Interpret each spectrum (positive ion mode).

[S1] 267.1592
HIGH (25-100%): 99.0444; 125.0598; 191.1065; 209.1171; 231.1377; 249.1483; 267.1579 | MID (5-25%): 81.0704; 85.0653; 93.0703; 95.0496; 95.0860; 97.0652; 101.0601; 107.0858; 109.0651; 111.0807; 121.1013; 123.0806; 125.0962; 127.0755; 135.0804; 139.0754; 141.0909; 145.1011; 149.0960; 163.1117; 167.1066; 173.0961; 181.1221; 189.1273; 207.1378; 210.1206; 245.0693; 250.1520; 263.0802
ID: Composition C15H23O4+; not identified further. RT 171 s.
Peaks: 81.0704 C6H9+; 85.0653 C5H9O+; 93.0703 C7H9+; 95.0496 C6H7O+; 95.0860 C7H11+; 97.0652 C6H9O+; 99.0444 C5H7O2+; 101.0601 C5H9O2+; 107.0858 C8H11+; 109.0651 C7H9O+; 111.0807 C7H11O+; 121.1013 C9H13+; 123.0806 C8H11O+; 125.0598 C7H9O2+; 125.0962 C8H13O+; 127.0755 C7H11O2+; 135.0804 C9H11O+; 139.0754 C8H11O2+; 141.0909 C8H13O2+; 145.1011 C11H13+; 149.0960 C10H13O+; 163.1117 C11H15O+; 167.1066 C10H15O2+; 173.0961 C12H13O+ loss of C3H10O3; 181.1221 C11H17O2+ loss of C4H6O2; 189.1273 C13H17O+ loss of C2H6O3; 191.1065 C12H15O2+ loss of C3H8O2; 207.1378 C13H19O2+ loss of C2H4O2; 209.1171 C12H17O3+ loss of C3H6O; 231.1377 C15H19O2+ loss of 2 H2O; 249.1483 C15H21O3+ loss of H2O; 267.1579 precursor

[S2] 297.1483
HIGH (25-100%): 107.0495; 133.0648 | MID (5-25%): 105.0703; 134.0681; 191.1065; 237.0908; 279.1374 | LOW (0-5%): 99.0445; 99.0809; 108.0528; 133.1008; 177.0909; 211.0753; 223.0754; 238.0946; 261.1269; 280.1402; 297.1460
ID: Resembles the [M+H-H2O]+ spectrum of Enterolactone (O=C1OCC(Cc2cccc(O)c2)C1Cc1cccc(O)c1, m/z 281.1172); the precursor differs by +CH4. 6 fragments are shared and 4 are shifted. Ion formula C19H21O3+. Treat the relationship as a lead only. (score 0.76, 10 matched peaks). RT 175 s.
Peaks: 105.0703 C8H9+; 107.0495 C7H7O+; 133.0648 C9H9O+; 261.1269 C19H17O+ loss of 2 H2O; 279.1374 C19H19O2+ loss of H2O; 297.1460 precursor

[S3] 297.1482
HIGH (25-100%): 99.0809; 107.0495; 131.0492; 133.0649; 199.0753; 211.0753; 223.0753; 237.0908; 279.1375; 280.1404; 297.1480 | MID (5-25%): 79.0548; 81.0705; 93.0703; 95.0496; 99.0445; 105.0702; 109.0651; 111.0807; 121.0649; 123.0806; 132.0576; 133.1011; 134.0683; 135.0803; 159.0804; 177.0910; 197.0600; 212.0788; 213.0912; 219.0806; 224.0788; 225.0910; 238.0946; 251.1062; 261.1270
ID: Composition C19H21O3+; not identified further. RT 180 s.
Peaks: 79.0548 C6H7+; 81.0705 C6H9+; 93.0703 C7H9+; 95.0496 C6H7O+; 99.0445 C5H7O2+; 99.0809 C6H11O+; 105.0702 C8H9+; 107.0495 C7H7O+; 109.0651 C7H9O+; 111.0807 C7H11O+; 121.0649 C8H9O+; 123.0806 C8H11O+; 131.0492 C9H7O+; 132.0576 C9H8O+•; 133.0649 C9H9O+; 135.0803 C9H11O+; 159.0804 C11H11O+; 177.0910 C11H13O2+; 197.0600 C13H9O2+; 199.0753 C13H11O2+ loss of C6H10O; 211.0753 C14H11O2+ loss of C5H10O; 213.0912 C14H13O2+ loss of C5H8O; 219.0806 C16H11O+ loss of C3H10O2; 223.0753 C15H11O2+ loss of C4H10O; 225.0910 C15H13O2+ loss of C4H8O; 237.0908 C16H13O2+ loss of C3H8O; 251.1062 C17H15O2+ loss of C2H6O; 261.1270 C19H17O+ loss of 2 H2O; 279.1375 C19H19O2+ loss of H2O; 297.1480 precursor

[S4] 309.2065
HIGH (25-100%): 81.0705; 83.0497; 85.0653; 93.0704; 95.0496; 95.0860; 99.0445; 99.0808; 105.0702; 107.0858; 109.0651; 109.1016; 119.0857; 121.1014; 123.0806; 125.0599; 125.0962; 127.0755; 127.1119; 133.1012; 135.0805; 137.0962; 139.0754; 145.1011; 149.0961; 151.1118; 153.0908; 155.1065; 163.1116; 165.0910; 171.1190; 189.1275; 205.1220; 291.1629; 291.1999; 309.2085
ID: Composition C18H29O4+; not identified further. RT 183 s.
Peaks: 81.0705 C6H9+; 83.0497 C5H7O+; 85.0653 C5H9O+; 93.0704 C7H9+; 95.0496 C6H7O+; 95.0860 C7H11+; 99.0445 C5H7O2+; 99.0808 C6H11O+; 105.0702 C8H9+; 107.0858 C8H11+; 109.0651 C7H9O+; 109.1016 C8H13+; 119.0857 C9H11+; 121.1014 C9H13+; 123.0806 C8H11O+; 125.0599 C7H9O2+; 125.0962 C8H13O+; 127.0755 C7H11O2+; 127.1119 C8H15O+; 135.0805 C9H11O+; 137.0962 C9H13O+; 139.0754 C8H11O2+; 145.1011 C11H13+; 149.0961 C10H13O+; 151.1118 C10H15O+; 153.0908 C9H13O2+; 155.1065 C9H15O2+; 163.1116 C11H15O+; 165.0910 C10H13O2+; 189.1275 C13H17O+; 205.1220 C13H17O2+; 309.2085 precursor

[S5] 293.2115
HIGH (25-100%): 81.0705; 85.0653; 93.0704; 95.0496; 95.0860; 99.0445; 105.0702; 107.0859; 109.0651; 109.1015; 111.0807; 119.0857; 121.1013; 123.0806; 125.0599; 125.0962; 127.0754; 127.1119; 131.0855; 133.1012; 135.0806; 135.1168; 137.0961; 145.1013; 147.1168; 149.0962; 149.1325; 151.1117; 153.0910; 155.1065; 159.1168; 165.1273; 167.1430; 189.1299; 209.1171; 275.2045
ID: Composition C18H29O3+; not identified further. RT 184 s.
Peaks: 81.0705 C6H9+; 85.0653 C5H9O+; 93.0704 C7H9+; 95.0496 C6H7O+; 95.0860 C7H11+; 99.0445 C5H7O2+; 105.0702 C8H9+; 107.0859 C8H11+; 109.0651 C7H9O+; 109.1015 C8H13+; 111.0807 C7H11O+; 119.0857 C9H11+; 121.1013 C9H13+; 123.0806 C8H11O+; 125.0599 C7H9O2+; 125.0962 C8H13O+; 127.0754 C7H11O2+; 127.1119 C8H15O+; 131.0855 C10H11+; 135.0806 C9H11O+; 135.1168 C10H15+; 137.0961 C9H13O+; 145.1013 C11H13+; 147.1168 C11H15+; 149.0962 C10H13O+; 149.1325 C11H17+; 151.1117 C10H15O+; 153.0910 C9H13O2+; 155.1065 C9H15O2+; 159.1168 C12H15+; 165.1273 C11H17O+; 167.1430 C11H19O+; 209.1171 C12H17O3+ loss of C6H12

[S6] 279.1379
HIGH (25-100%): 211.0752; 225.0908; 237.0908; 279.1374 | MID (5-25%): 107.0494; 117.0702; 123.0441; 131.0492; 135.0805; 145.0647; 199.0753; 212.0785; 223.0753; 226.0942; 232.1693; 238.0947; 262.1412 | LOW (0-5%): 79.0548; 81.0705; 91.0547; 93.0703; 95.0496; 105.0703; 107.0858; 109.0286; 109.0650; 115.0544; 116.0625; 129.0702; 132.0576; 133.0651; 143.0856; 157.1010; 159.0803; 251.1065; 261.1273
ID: Composition C19H19O2+; not identified further. RT 187 s.
Peaks: 79.0548 C6H7+; 81.0705 C6H9+; 91.0547 C7H7+; 93.0703 C7H9+; 95.0496 C6H7O+; 105.0703 C8H9+; 107.0494 C7H7O+; 107.0858 C8H11+; 109.0286 C6H5O2+; 109.0650 C7H9O+; 115.0544 C9H7+; 117.0702 C9H9+; 123.0441 C7H7O2+; 129.0702 C10H9+; 131.0492 C9H7O+; 133.0651 C9H9O+; 135.0805 C9H11O+; 145.0647 C10H9O+; 199.0753 C13H11O2+ loss of C6H8; 211.0752 C14H11O2+ loss of C5H8; 223.0753 C15H11O2+ loss of C4H8; 225.0908 C15H13O2+ loss of C4H6; 237.0908 C16H13O2+ loss of C3H6; 251.1065 C17H15O2+ loss of C2H4; 261.1273 C19H17O+ loss of H2O; 279.1374 precursor

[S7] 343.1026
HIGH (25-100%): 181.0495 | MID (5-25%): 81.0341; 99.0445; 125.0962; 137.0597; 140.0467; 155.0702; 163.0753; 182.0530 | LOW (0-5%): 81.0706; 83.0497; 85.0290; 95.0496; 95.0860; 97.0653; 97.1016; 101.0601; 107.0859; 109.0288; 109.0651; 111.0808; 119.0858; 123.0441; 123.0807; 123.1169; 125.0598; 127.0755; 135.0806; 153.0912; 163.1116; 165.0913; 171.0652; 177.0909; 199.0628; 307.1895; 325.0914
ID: Composition C15H19O9+; not identified further. RT 188 s.
Peaks: 81.0341 C5H5O+; 85.0290 C4H5O2+; 95.0496 C6H7O+; 99.0445 C5H7O2+; 125.0962 C8H13O+; 137.0597 C8H9O2+; 155.0702 C8H11O3+; 163.0753 C10H11O2+; 181.0495 C9H9O4+; 325.0914 C15H17O8+ loss of H2O

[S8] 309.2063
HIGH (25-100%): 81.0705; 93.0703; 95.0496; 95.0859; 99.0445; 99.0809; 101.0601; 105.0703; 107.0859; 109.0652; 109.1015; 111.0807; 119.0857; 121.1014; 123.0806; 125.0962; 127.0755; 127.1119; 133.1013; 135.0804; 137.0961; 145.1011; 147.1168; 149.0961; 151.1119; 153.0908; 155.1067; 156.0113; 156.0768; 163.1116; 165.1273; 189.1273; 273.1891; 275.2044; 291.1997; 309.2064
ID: Composition C18H29O4+; not identified further. RT 192 s.
Peaks: 81.0705 C6H9+; 93.0703 C7H9+; 95.0496 C6H7O+; 95.0859 C7H11+; 99.0445 C5H7O2+; 99.0809 C6H11O+; 101.0601 C5H9O2+; 105.0703 C8H9+; 107.0859 C8H11+; 109.0652 C7H9O+; 109.1015 C8H13+; 111.0807 C7H11O+; 119.0857 C9H11+; 121.1014 C9H13+; 123.0806 C8H11O+; 125.0962 C8H13O+; 127.0755 C7H11O2+; 127.1119 C8H15O+; 135.0804 C9H11O+; 137.0961 C9H13O+; 145.1011 C11H13+; 147.1168 C11H15+; 149.0961 C10H13O+; 151.1119 C10H15O+; 153.0908 C9H13O2+; 155.1067 C9H15O2+; 163.1116 C11H15O+; 165.1273 C11H17O+; 189.1273 C13H17O+; 309.2064 precursor

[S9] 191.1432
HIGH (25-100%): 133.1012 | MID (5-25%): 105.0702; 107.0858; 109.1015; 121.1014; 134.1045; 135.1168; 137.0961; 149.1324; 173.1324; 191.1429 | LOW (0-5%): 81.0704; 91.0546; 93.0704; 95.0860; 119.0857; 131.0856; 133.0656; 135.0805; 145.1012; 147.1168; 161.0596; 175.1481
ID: Composition C13H19O+; not identified further. RT 193 s.
Structure candidates, most likely first: CC1=CC(=O)CC(C)(C)C1C=CC(C)O as [M+H-H2O]+: 4%; 4-(2,6,6-Trimethylcyclohexa-1,3-dienyl)but-3-en-2-one, CC(=O)C=CC1=C(C)C=CCC1(C)C as [M+H]+: 4%; CC(=O)C=CC1C(C)=CCC(O)C1(C)C as [M+H-H2O]+: 4%; Megastigmatrienone, C=CC=CC1C(C)=CC(=O)CC1(C)C as [M+H]+: 3%; none of these: 85%
Peaks: 105.0702 C8H9+ loss of C5H10O; 107.0858 C8H11+ loss of C5H8O; 109.1015 C8H13+ loss of C5H6O; 119.0857 C9H11+ loss of C4H8O; 121.1014 C9H13+ loss of C4H6O; 135.0805 C9H11O+ loss of C4H8; 135.1168 C10H15+ loss of C3H4O; 137.0961 C9H13O+ loss of C4H6; 149.1324 C11H17+ loss of C2H2O; 173.1324 C13H17+ loss of H2O; 191.1429 precursor

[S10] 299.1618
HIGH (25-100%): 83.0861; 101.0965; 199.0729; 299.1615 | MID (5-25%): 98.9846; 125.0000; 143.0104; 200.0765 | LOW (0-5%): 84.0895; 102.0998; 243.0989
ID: Tentative: Bis(2-butoxyethyl) hydrogen phosphate (C12H27O6P, [M+H]+), CCCCOCCOP(=O)(O)OCCOCCCC, or a close isomer. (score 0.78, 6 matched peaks). RT 196 s.
Peaks: 83.0861 C6H11+; 98.9846 H4O4P+; 101.0965 C6H13O+; 143.0104 C2H8O5P+; 199.0729 C6H16O5P+; 243.0989 C8H20O6P+ loss of C4H8; 299.1615 precursor

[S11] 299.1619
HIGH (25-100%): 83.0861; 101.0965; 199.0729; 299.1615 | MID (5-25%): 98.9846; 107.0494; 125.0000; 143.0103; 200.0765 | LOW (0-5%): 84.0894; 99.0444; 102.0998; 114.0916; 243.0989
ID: [M+H]+ of C12H27O6P. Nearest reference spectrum Bis(2-butoxyethyl) hydrogen phosphate, CCCCOCCOP(=O)(O)OCCOCCCC; the fit is partial, so an isomer is as likely. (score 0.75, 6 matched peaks). RT 201 s.
Peaks: 83.0861 C6H11+; 98.9846 H4O4P+; 101.0965 C6H13O+; 143.0103 C2H8O5P+; 199.0729 C6H16O5P+; 243.0989 C8H20O6P+ loss of C4H8; 299.1615 precursor

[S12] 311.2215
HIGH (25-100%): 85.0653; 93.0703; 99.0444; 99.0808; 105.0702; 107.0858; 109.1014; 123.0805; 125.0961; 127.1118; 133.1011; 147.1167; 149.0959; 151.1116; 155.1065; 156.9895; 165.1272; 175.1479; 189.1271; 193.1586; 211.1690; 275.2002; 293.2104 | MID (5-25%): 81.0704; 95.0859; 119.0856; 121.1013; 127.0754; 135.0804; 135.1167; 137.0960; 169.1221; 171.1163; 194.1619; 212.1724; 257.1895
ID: Composition C18H31O4+; not identified further. RT 204 s.
Peaks: 81.0704 C6H9+; 85.0653 C5H9O+; 93.0703 C7H9+; 95.0859 C7H11+; 99.0444 C5H7O2+; 99.0808 C6H11O+; 105.0702 C8H9+; 107.0858 C8H11+; 109.1014 C8H13+; 119.0856 C9H11+; 121.1013 C9H13+; 123.0805 C8H11O+; 125.0961 C8H13O+; 127.0754 C7H11O2+; 127.1118 C8H15O+; 135.0804 C9H11O+; 135.1167 C10H15+; 137.0960 C9H13O+; 147.1167 C11H15+; 149.0959 C10H13O+; 151.1116 C10H15O+; 155.1065 C9H15O2+; 165.1272 C11H17O+; 169.1221 C10H17O2+; 171.1163 C13H15+; 175.1479 C13H19+; 193.1586 C13H21O+; 211.1690 C13H23O2+; 257.1895 C18H25O+ loss of 3 H2O; 275.2002 C18H27O2+ loss of 2 H2O; 293.2104 C18H29O3+ loss of H2O

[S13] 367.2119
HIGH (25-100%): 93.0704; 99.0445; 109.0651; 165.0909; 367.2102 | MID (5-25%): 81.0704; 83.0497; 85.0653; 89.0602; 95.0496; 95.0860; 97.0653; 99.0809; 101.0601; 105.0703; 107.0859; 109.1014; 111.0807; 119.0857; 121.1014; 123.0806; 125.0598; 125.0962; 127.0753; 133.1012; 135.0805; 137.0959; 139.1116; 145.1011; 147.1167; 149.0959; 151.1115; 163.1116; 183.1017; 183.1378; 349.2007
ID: Tentative composition C20H31O6+. RT 204 s.
Peaks: 81.0704 C6H9+; 83.0497 C5H7O+; 85.0653 C5H9O+; 89.0602 C4H9O2+; 93.0704 C7H9+; 95.0496 C6H7O+; 95.0860 C7H11+; 97.0653 C6H9O+; 99.0445 C5H7O2+; 99.0809 C6H11O+; 101.0601 C5H9O2+; 105.0703 C8H9+; 107.0859 C8H11+; 109.0651 C7H9O+; 109.1014 C8H13+; 111.0807 C7H11O+; 119.0857 C9H11+; 121.1014 C9H13+; 123.0806 C8H11O+; 125.0598 C7H9O2+; 125.0962 C8H13O+; 127.0753 C7H11O2+; 135.0805 C9H11O+; 137.0959 C9H13O+; 139.1116 C9H15O+; 145.1011 C11H13+; 147.1167 C11H15+; 149.0959 C10H13O+; 151.1115 C10H15O+; 163.1116 C11H15O+; 165.0909 C10H13O2+; 183.1017 C10H15O3+; 183.1378 C11H19O2+; 349.2007 C20H29O5+ loss of H2O; 367.2102 precursor

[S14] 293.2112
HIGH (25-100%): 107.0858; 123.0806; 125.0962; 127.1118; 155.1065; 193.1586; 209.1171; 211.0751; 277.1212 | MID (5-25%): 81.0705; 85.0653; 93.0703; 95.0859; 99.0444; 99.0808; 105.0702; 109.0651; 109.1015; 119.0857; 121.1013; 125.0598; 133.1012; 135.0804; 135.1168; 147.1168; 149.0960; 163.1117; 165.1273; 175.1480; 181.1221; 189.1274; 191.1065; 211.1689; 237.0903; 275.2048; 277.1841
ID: Composition C18H29O3+; not identified further. RT 205 s.
Peaks: 81.0705 C6H9+; 85.0653 C5H9O+; 93.0703 C7H9+; 95.0859 C7H11+; 99.0444 C5H7O2+; 99.0808 C6H11O+; 105.0702 C8H9+; 107.0858 C8H11+; 109.0651 C7H9O+; 109.1015 C8H13+; 119.0857 C9H11+; 121.1013 C9H13+; 123.0806 C8H11O+; 125.0598 C7H9O2+; 125.0962 C8H13O+; 127.1118 C8H15O+; 135.0804 C9H11O+; 135.1168 C10H15+; 147.1168 C11H15+; 149.0960 C10H13O+; 155.1065 C9H15O2+; 163.1117 C11H15O+; 165.1273 C11H17O+; 175.1480 C13H19+; 181.1221 C11H17O2+; 189.1274 C13H17O+; 191.1065 C12H15O2+; 193.1586 C13H21O+; 209.1171 C12H17O3+ loss of C6H12; 211.1689 C13H23O2+ loss of C5H6O

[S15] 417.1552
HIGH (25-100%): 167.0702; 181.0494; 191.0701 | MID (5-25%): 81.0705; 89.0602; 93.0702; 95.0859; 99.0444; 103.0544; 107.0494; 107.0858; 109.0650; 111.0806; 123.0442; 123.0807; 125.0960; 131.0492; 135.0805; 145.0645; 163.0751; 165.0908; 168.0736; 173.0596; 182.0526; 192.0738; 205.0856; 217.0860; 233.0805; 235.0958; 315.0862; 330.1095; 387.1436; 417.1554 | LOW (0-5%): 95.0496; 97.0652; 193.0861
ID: Composition C22H25O8+; not identified further. RT 208 s.
Peaks: 81.0705 C6H9+; 89.0602 C4H9O2+; 93.0702 C7H9+; 95.0496 C6H7O+; 95.0859 C7H11+; 97.0652 C6H9O+; 99.0444 C5H7O2+; 103.0544 C8H7+; 107.0494 C7H7O+; 107.0858 C8H11+; 109.0650 C7H9O+; 111.0806 C7H11O+; 123.0442 C7H7O2+; 123.0807 C8H11O+; 125.0960 C8H13O+; 131.0492 C9H7O+; 135.0805 C9H11O+; 145.0645 C10H9O+; 163.0751 C10H11O2+; 165.0908 C10H13O2+; 167.0702 C9H11O3+; 173.0596 C11H9O2+; 181.0494 C9H9O4+; 191.0701 C11H11O3+; 193.0861 C11H13O3+; 205.0856 C12H13O3+; 217.0860 C13H13O3+; 233.0805 C13H13O4+; 235.0958 C13H15O4+; 315.0862 C17H15O6+; 330.1095 C18H18O6+•; 387.1436 C21H23O7+ loss of CH2O; 417.1554 precursor

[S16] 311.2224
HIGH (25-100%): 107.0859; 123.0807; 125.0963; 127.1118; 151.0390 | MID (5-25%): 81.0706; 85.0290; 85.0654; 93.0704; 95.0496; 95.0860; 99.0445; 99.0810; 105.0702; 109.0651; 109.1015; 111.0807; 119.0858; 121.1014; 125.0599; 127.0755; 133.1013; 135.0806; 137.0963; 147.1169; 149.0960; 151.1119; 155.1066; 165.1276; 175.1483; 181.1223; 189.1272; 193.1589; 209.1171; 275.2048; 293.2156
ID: Composition C18H31O4+; not identified further. RT 210 s.
Peaks: 81.0706 C6H9+; 85.0290 C4H5O2+; 85.0654 C5H9O+; 93.0704 C7H9+; 95.0496 C6H7O+; 95.0860 C7H11+; 99.0445 C5H7O2+; 99.0810 C6H11O+; 105.0702 C8H9+; 107.0859 C8H11+; 109.0651 C7H9O+; 109.1015 C8H13+; 111.0807 C7H11O+; 119.0858 C9H11+; 121.1014 C9H13+; 123.0807 C8H11O+; 125.0599 C7H9O2+; 125.0963 C8H13O+; 127.0755 C7H11O2+; 127.1118 C8H15O+; 135.0806 C9H11O+; 137.0963 C9H13O+; 147.1169 C11H15+; 149.0960 C10H13O+; 151.0390 C8H7O3+; 151.1119 C10H15O+; 155.1066 C9H15O2+; 165.1276 C11H17O+; 175.1483 C13H19+; 181.1223 C11H17O2+; 193.1589 C13H21O+; 209.1171 C12H17O3+

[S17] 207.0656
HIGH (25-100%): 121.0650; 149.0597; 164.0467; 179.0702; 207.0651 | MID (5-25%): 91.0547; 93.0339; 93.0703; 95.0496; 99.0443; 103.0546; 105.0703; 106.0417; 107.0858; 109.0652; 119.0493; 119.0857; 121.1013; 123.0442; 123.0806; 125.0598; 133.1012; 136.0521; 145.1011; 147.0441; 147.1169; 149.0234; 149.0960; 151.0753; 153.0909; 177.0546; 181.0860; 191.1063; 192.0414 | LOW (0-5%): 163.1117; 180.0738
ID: Composition C11H11O4+; not identified further. RT 210 s.
Structure candidates, most likely first: 4-(hydroxymethyl)-5,7-dimethoxy-3H-2-benzofuran-1-one, COc1cc(OC)c2c(c1CO)COC2=O as [M+H-H2O]+: 7%; 5,7-dimethoxy-1-benzofuran-2-carbaldehyde, COc1cc(OC)c2oc(C=O)cc2c1 as [M+H]+: 4%; none of these: 89%
Peaks: 91.0547 C7H7+; 93.0339 C6H5O+; 93.0703 C7H9+; 95.0496 C6H7O+; 99.0443 C5H7O2+; 103.0546 C8H7+; 105.0703 C8H9+; 106.0417 C7H6O+•; 107.0858 C8H11+ loss of C3O4; 109.0652 C7H9O+ loss of C4H2O3; 119.0493 C8H7O+ loss of C3H4O3; 119.0857 C9H11+ loss of C2O4; 121.0650 C8H9O+ loss of C3H2O3; 123.0442 C7H7O2+ loss of C4H4O2; 123.0806 C8H11O+ loss of C3O3; 125.0598 C7H9O2+ loss of C4H2O2; 136.0521 C8H8O2+•; 147.0441 C9H7O2+ loss of C2H4O2; 149.0234 C8H5O3+ loss of C3H6O; 149.0597 C9H9O2+ loss of C2H2O2; 151.0753 C9H11O2+ loss of C2O2; 164.0467 C9H8O3+•; 177.0546 C10H9O3+ loss of CH2O; 179.0702 C10H11O3+ loss of CO; 192.0414 C10H8O4+•; 207.0651 precursor

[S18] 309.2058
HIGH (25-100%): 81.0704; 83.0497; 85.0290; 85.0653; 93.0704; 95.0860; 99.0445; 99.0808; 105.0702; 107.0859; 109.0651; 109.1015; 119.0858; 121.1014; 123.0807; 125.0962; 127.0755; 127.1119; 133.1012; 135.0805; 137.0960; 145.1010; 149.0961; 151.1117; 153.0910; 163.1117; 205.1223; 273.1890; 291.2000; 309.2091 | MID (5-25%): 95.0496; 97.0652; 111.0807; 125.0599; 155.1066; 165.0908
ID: Composition C18H29O4+; not identified further. RT 211 s.
Peaks: 81.0704 C6H9+; 83.0497 C5H7O+; 85.0290 C4H5O2+; 85.0653 C5H9O+; 93.0704 C7H9+; 95.0496 C6H7O+; 95.0860 C7H11+; 97.0652 C6H9O+; 99.0445 C5H7O2+; 99.0808 C6H11O+; 105.0702 C8H9+; 107.0859 C8H11+; 109.0651 C7H9O+; 109.1015 C8H13+; 111.0807 C7H11O+; 119.0858 C9H11+; 121.1014 C9H13+; 123.0807 C8H11O+; 125.0599 C7H9O2+; 125.0962 C8H13O+; 127.0755 C7H11O2+; 127.1119 C8H15O+; 135.0805 C9H11O+; 137.0960 C9H13O+; 145.1010 C11H13+; 149.0961 C10H13O+; 151.1117 C10H15O+; 153.0910 C9H13O2+; 155.1066 C9H15O2+; 163.1117 C11H15O+; 165.0908 C10H13O2+; 205.1223 C13H17O2+; 309.2091 precursor

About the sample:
Study organism: Homo sapiens
Mass spectrometer: Q Exactive
Preparation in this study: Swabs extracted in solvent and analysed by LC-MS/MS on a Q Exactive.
Run details: area: passenger; material: car surface swab
Data set: MS Group 3 through 3
Tags: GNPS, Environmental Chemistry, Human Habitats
